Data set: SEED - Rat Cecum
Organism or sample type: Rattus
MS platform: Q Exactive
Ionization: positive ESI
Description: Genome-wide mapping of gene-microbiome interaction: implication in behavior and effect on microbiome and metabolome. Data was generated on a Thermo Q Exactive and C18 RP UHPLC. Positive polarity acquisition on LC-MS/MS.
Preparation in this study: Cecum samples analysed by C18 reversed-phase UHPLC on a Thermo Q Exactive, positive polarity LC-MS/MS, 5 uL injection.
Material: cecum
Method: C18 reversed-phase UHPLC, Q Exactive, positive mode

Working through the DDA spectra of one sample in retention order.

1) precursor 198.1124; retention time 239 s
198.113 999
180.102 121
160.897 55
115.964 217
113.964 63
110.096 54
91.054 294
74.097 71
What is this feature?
Likely formula C10H15NO3 ([M+H]+, ion C10H16NO3+). Likely class: Benzene and substituted derivatives.
Structure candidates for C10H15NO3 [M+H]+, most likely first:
Desglymidodrine, COc1ccc(OC)c(C(O)CN)c1 0.46
other 0.54
Peak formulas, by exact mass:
74.097 C4H12N+
91.054 C7H7+
110.096 C7H12N+
180.102 C10H14NO2+
198.113 C10H16NO3+ precursor

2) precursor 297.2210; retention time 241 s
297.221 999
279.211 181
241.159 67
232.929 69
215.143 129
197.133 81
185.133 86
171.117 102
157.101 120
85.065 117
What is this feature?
The ion is C21H29O+.
Peak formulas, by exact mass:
85.065 C5H9O+
157.101 C12H13+
171.117 C13H15+
185.133 C14H17+
197.133 C15H17+
215.143 C15H19O+
241.159 C17H21O+
279.211 C21H27+
297.221 C21H29O+ precursor

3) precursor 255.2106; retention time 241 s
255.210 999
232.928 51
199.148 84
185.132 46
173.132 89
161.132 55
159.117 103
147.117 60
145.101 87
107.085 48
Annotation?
The ion is C19H27+.
Peak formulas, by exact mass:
107.085 C8H11+
145.101 C11H13+
147.117 C11H15+
159.117 C12H15+
161.132 C12H17+
173.132 C13H17+
185.132 C14H17+
199.148 C15H19+
255.210 C19H27+ precursor

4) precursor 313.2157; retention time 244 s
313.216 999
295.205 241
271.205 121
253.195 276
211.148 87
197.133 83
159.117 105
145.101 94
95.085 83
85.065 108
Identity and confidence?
The ion is C21H29O2+.
Peak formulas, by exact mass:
85.065 C5H9O+
95.085 C7H11+
145.101 C11H13+
159.117 C12H15+
197.133 C15H17+
211.148 C16H19+
253.195 C19H25+
271.205 C19H27O+
295.205 C21H27O+
313.216 C21H29O2+ precursor

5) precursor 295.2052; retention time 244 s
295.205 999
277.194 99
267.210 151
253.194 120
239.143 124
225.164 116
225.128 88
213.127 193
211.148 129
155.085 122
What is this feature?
The ion is C21H27O+. Co-elutes with 4, which gives this ion as a fragment: possibly formed in the source.
Peak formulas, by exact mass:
155.085 C12H11+
211.148 C16H19+
213.127 C15H17O+
225.128 C16H17O+
225.164 C17H21+
239.143 C17H19O+
253.194 C19H25+
267.210 C20H27+
295.205 C21H27O+ precursor
